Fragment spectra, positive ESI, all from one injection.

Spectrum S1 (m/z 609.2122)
107.0492	35	C7H7O+
119.0495	12	C8H7O+
123.0428	7
147.0429	7
151.0386	15	C8H7O3+
163.0388	31	C9H7O3+
164.0406	5
165.0554	5	C9H9O3+
181.0478	9
205.0467	5
213.0904	39	C14H13O2+
245.0820	20
257.0802	100	C15H13O4+
258.0852	17
269.0796	15	C16H13O4+
285.0746	5	C16H13O5+
297.0753	9	C17H13O5+
303.0856	28	C16H15O6+
315.0867	32	C17H15O6+
316.0901	8
351.1219	44	C21H19O5+
352.1267	9
363.1247	16
391.1177	12	C23H19O6+
409.1291	20	C23H21O7+
410.1310	7
457.1639	37	C28H25O6+ (C8H8O3 lost)
458.1690	13
ID: C36H33O9+; most likely C36H32O9 as [M+H]+. No structure assigned. Retention 4.9 min.

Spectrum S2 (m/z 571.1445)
107.0492	34	C7H7O+
120.0800	9
139.0390	19	C7H7O3+
149.0229	5	C8H5O3+
153.0177	15	C7H5O4+
165.0182	74	C8H5O4+
166.0224	6
179.0338	9	C9H7O4+
183.0278	18	C8H7O5+
185.1659	6
195.0284	14	C9H7O5+
201.1234	8
215.0691	5	C13H11O3+
229.1549	11
243.0650	28	C14H11O4+
244.0688	6
255.0657	10	C15H11O4+
259.0592	21	C14H11O5+
271.0594	18	C15H11O5+
283.0606	5	C16H11O5+
289.0703	60	C15H13O6+
290.0735	11
301.0705	100	C16H13O6+
302.0734	20
328.1897	5
349.1078	8	C21H17O5+
377.1010	5	C22H17O6+ (C6H10O7 lost)
395.1143	12
ID: C28H27O13+; most likely C28H26O13 as [M+H]+. No structure assigned. Retention 3.8 min.

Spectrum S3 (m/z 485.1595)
107.0490	23	C7H7O+
108.0529	4
109.0286	6	C6H5O2+
121.0661	11
165.0178	44	C8H5O4+
177.0181	100	C9H5O4+
178.0213	18
183.0271	9
195.0289	60	C9H7O5+
203.0326	7
253.0483	22	C15H9O4+
259.0561	4
271.0601	85	C15H11O5+
272.0643	13
273.0744	23	C15H13O5+
274.0764	7
285.0762	50	C16H13O5+
286.0765	7
289.0702	10	C15H13O6+ (C14H12O lost)
297.0756	62	C17H13O5+ (C12H12O2 lost)
298.0823	12	C17H14O5+•
379.1184	31	C22H19O6+ (C7H6O lost)
380.1236	11
391.1170	51	C23H19O6+ (C6H6O lost)
392.1224	13
ID: C29H25O7+; most likely C29H24O7 as [M+H]+. No structure assigned. Retention 6.0 min.

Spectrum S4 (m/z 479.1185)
107.0493	17	C7H7O+
113.0237	8	C5H5O3+
120.0807	6
163.0388	35	C9H7O3+
167.0334	77	C8H7O4+
168.0374	6
181.0490	7	C9H9O4+
209.0444	15	C10H9O5+
229.0854	61	C14H13O3+
230.0887	12
257.0805	100	C15H13O4+
258.0839	17
285.0753	33	C16H13O5+ (C6H10O7 lost)
286.0787	6
303.0862	47	C16H15O6+ (C6H8O6 lost)
304.0889	8
ID: Composition C22H23O12+; not identified further. Class: Flavonoids. Retention 3.4 min.

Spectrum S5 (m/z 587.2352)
102.0549	5	C4H8NO2+
120.0808	64
121.0838	6
136.0757	100	C8H10NO+
137.0782	8
148.0602	24	C5H10NO4+
202.0856	4	C12H12NO2+
231.1117	10	C13H15N2O2+
249.1227	15	C13H17N2O3+
265.1179	60	C13H17N2O4+
266.1208	9
277.1183	9	C14H17N2O4+
293.1130	48	C14H17N2O5+
294.1168	8
295.1283	64	C14H19N2O5+
296.1304	11
440.1814	4	C23H26N3O6+ (C5H9NO4 lost)
ID: C28H35N4O10+; most likely C28H34N4O10 as [M+H]+. No structure assigned. Class: Polypeptides. Retention 2.9 min.
Structure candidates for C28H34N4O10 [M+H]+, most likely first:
  NC(Cc1ccc(O)cc1)C(=O)NC(CCC(=O)O)C(=O)NC(Cc1ccccc1)C(=O)NC(CCC(=O)O)C(=O)O (in silico): 0.21
  something else: 0.79

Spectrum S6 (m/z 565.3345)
86.0955	20	C5H12N+
120.0812	32
129.1013	21
130.0881	10
136.0751	8	C8H10NO+
147.1109	19
169.1337	9	C9H17N2O+
176.1076	18	C11H14NO+
186.1231	15	C8H16N3O2+
187.1080	7	C8H15N2O3+
187.1428	22
189.0866	7	C7H13N2O4+
204.1339	100	C8H18N3O3+
205.1356	11
215.1380	12	C10H19N2O3+
221.1280	38	C12H17N2O2+
223.1553	7	C11H19N4O+
229.0941	9
231.1100	26
249.1248	34	C16H15N3+•
279.1320	19
280.1329	8
317.2186	47	C14H29N4O4+
318.2211	10
344.1959	13	C19H26N3O3+
418.2667	15
460.2524	9
565.3340	65	C27H45N6O7+ (precursor)
ID: C27H45N6O7+; most likely C27H44N6O7 as [M+H]+. No structure assigned. Class: Polypeptides. Retention 2.7 min.
Structure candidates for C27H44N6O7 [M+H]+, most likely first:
  CC(C)CC(NC(=O)C(NC(=O)C(N)Cc1ccccc1)C(C)O)C(=O)NCC(=O)NC(CCCCN)C(=O)O (in silico): 0.13
  CCC(C)C(NC(=O)C(NC(=O)C(N)Cc1ccccc1)C(C)O)C(=O)NCC(=O)NC(CCCCN)C(=O)O (in silico): 0.06
  something else: 0.81

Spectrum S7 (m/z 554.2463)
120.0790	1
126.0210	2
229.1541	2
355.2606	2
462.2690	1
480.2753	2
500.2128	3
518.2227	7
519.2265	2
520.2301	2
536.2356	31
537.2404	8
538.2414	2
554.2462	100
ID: No annotation. Retention 4.0 min.

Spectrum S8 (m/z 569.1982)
115.0539	3	C9H7+
117.0696	19	C9H9+
118.0729	3
179.0323	3
239.0239	1
253.0392	1
265.0379	1
285.0771	3
289.0360	1
299.0545	2	C16H11O6+
299.0929	1
305.0661	1	C15H13O7+
323.0450	1
331.1002	1	C12H20NaO9+
423.1421	6	C22H24NaO7+ (C6H10O4 lost)
424.1463	2
439.1049	2
447.1640	2	C23H27O9+ (C5H7NaO2 lost)
451.1212	10
452.1222	2
457.1180	15
458.1206	3
475.1310	2
511.1299	1
516.1874	2
525.1395	1
549.1473	1
569.1993	100	C28H34NaO11+ (precursor)
ID: C28H34NaO11+; most likely C28H34O11 as [M+Na]+. No structure assigned. Retention 4.4 min.

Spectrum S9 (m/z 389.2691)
105.0698	12	C8H9+
107.0864	7
119.0851	6	C9H11+
131.0860	8	C10H11+
133.1021	25
135.1159	8	C10H15+
145.0997	14
147.1169	14	C11H15+
149.1327	7	C11H17+
159.1166	51	C12H15+
161.1326	20	C12H17+
173.1330	17	C13H17+
175.1479	7	C13H19+
177.1280	13	C12H17O+
181.1253	6
185.1327	11	C14H17+
187.1481	8	C14H19+
195.1375	11	C12H19O2+ (C12H18O2 lost)
199.1480	19	C15H19+ (C9H18O4 lost)
201.1650	6
207.1384	6	C13H19O2+ (C11H18O2 lost)
213.1628	14	C16H21+ (C8H16O4 lost)
227.1780	6
319.2393	10
337.2537	23
355.2632	100
356.2682	12
373.2746	16
ID: Level 3: related to the [M+H]+ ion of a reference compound, CC(CCC(=O)O)C1CCC2C3C(O)CC4CC(=O)CCC4(C)C3CCC12C, with -H2 (-2.0157 Da). That gives C24H36O4 ([M+H]+). Reads as two fewer hydrogens (one more ring or double bond). Retention 4.9 min.

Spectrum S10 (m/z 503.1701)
107.0498	91	C7H7O+
119.0505	9
123.0438	37	C7H7O2+
126.0207	7
135.0444	7	C8H7O2+
139.0390	15	C7H7O3+
147.0432	16	C9H7O2+
151.0386	87	C8H7O3+
152.0416	7
163.0388	66	C9H7O3+
164.0436	7
165.0540	18	C9H9O3+
175.0385	9	C10H7O3+
181.0497	19	C9H9O4+
213.0903	13	C14H13O2+
227.0704	8	C14H11O3+
239.0719	7
245.0795	53
246.0830	11
257.0811	100	C15H13O4+
258.0840	19
285.0759	8	C16H13O5+
291.0887	8
303.0851	50	C16H15O6+
315.0870	10	C17H15O6+ (C12H12O2 lost)
351.1228	52	C21H19O5+ (C8H8O3 lost)
352.1253	12
379.1160	7	C22H19O6+ (C7H8O2 lost)
ID: C29H27O8+; most likely C29H26O8 as [M+H]+. No structure assigned. Retention 4.8 min.

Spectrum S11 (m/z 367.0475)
119.0488	6	C8H7O+
147.0438	72	C9H7O2+
148.0477	6
167.0338	100	C8H7O4+
168.0368	6
287.0910	85	C16H15O5+ (SO3 lost)
288.0940	12
289.0959	5
367.0451	6	C16H15O8S+ (precursor)
ID: C16H15O8S+; most likely C16H14O8S as [M+H]+. No structure assigned. Retention 4.4 min.

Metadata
Species: Mus musculus
Instrument: impact
Preparation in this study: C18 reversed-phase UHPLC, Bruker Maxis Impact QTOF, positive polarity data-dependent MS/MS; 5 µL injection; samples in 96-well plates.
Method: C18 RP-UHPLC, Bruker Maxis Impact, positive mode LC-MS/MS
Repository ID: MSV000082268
